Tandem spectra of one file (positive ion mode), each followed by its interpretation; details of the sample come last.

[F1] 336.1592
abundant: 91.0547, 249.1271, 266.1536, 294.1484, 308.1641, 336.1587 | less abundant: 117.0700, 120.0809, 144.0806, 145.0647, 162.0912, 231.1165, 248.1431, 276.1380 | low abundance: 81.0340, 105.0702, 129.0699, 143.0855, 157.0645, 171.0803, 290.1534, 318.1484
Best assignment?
Ion formula C21H22NO3+; adduct and structure open. RT 5.6 min.
Annotated peaks: 336.1587 = C21H22NO3+ (precursor) | 318.1484 = C21H20NO2+ (loss of H2O) | 308.1641 = C20H22NO2+ (loss of CO) | 294.1484 = C19H20NO2+ (loss of C2H2O) | 290.1534 = C20H20NO+ (loss of CH2O2) | 276.1380 = C19H18NO+ (loss of C2H4O2) | 266.1536 = C18H20NO+ (loss of C3H2O2) | 249.1271 = C18H17O+ (loss of C3H5NO2) | 248.1431 = C18H18N+ (loss of C3H4O3) | 231.1165 = C18H15+ | 171.0803 = C12H11O+ | 162.0912 = C10H12NO+ | 157.0645 = C11H9O+ | 145.0647 = C10H9O+ | 144.0806 = C10H10N+ | 143.0855 = C11H11+ | 129.0699 = C10H9+ | 120.0809 = C8H10N+ | 117.0700 = C9H9+ | 105.0702 = C8H9+ | 91.0547 = C7H7+ | 81.0340 = C5H5O+

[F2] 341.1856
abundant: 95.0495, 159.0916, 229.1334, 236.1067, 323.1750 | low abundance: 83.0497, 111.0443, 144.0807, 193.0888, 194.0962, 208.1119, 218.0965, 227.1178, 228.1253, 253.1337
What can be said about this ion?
Likely formula C20H24N2O3 ([M+H]+, ion C20H25N2O3+). Class: Indoles and derivatives. RT 5.7 min.
Annotated peaks: 323.1750 = C20H23N2O2+ (loss of H2O) | 236.1067 = C16H14NO+ | 229.1334 = C14H17N2O+ | 227.1178 = C14H15N2O+ | 194.0962 = C14H12N+ | 159.0916 = C10H11N2+ | 144.0807 = C10H10N+ | 111.0443 = C6H7O2+ | 95.0495 = C6H7O+

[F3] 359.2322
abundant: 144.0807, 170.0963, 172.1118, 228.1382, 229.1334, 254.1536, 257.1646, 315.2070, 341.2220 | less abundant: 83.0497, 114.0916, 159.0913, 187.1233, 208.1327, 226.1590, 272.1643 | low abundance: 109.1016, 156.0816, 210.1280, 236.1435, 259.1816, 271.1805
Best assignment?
Ion formula probably C21H31N2O3+. RT 5.7 min.
Annotated peaks: 341.2220 = C21H29N2O2+ (loss of H2O) | 315.2070 = C19H27N2O2+ (loss of C2H4O) | 272.1643 = C17H22NO2+ (loss of C4H9NO) | 271.1805 = C17H23N2O+ (loss of C4H8O2) | 259.1816 = C16H23N2O+ | 257.1646 = C16H21N2O+ | 254.1536 = C17H20NO+ | 229.1334 = C14H17N2O+ | 228.1382 = C15H18NO+ | 226.1590 = C16H20N+ | 210.1280 = C15H16N+ | 208.1327 = C12H18NO2+ | 187.1233 = C12H15N2+ | 172.1118 = C12H14N+ | 170.0963 = C12H12N+ | 159.0913 = C10H11N2+ | 156.0816 = C11H10N+ | 144.0807 = C10H10N+ | 114.0916 = C6H12NO+ | 109.1016 = C8H13+ | 83.0497 = C5H7O+

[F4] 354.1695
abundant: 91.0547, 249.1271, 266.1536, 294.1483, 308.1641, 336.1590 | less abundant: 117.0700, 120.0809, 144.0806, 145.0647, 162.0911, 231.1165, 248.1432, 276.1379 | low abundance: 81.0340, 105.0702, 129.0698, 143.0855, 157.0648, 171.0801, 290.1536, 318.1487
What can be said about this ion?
Ion formula C21H24NO4+; adduct and structure open. Class: Phenylpropanoic acids. RT 5.7 min.
Annotated peaks: 336.1590 = C21H22NO3+ (loss of H2O) | 318.1487 = C21H20NO2+ (loss of 2 H2O) | 308.1641 = C20H22NO2+ (loss of CH2O2) | 294.1483 = C19H20NO2+ (loss of C2H4O2) | 290.1536 = C20H20NO+ (loss of CH2O2 + H2O) | 276.1379 = C19H18NO+ (loss of C2H6O3) | 266.1536 = C18H20NO+ (loss of C3H4O3) | 249.1271 = C18H17O+ | 248.1432 = C18H18N+ | 231.1165 = C18H15+ | 171.0801 = C12H11O+ | 162.0911 = C10H12NO+ | 157.0648 = C11H9O+ | 145.0647 = C10H9O+ | 144.0806 = C10H10N+ | 143.0855 = C11H11+ | 129.0698 = C10H9+ | 120.0809 = C8H10N+ | 117.0700 = C9H9+ | 105.0702 = C8H9+ | 91.0547 = C7H7+ | 81.0340 = C5H5O+

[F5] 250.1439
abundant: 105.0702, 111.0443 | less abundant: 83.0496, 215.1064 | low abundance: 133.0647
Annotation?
Ion formula C14H20NO3+; adduct and structure open. Class: Benzene and substituted derivatives. RT 5.7 min.
Annotated peaks: 215.1064 = C14H15O2+ (loss of H2O + NH3) | 133.0647 = C9H9O+ | 111.0443 = C6H7O2+ | 105.0702 = C8H9+ | 83.0496 = C5H7O+

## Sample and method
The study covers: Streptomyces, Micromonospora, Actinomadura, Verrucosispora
Mass spectrometer: Q Exactive
Study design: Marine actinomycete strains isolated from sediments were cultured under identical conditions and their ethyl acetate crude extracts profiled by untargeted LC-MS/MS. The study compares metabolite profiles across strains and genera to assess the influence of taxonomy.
This injection: method: Q Exactive, C18, positive mode; material: bacterial culture crude extract; extract: ethyl acetate; medium: medium A1; strain: PTE-025; time: 7 days
Project: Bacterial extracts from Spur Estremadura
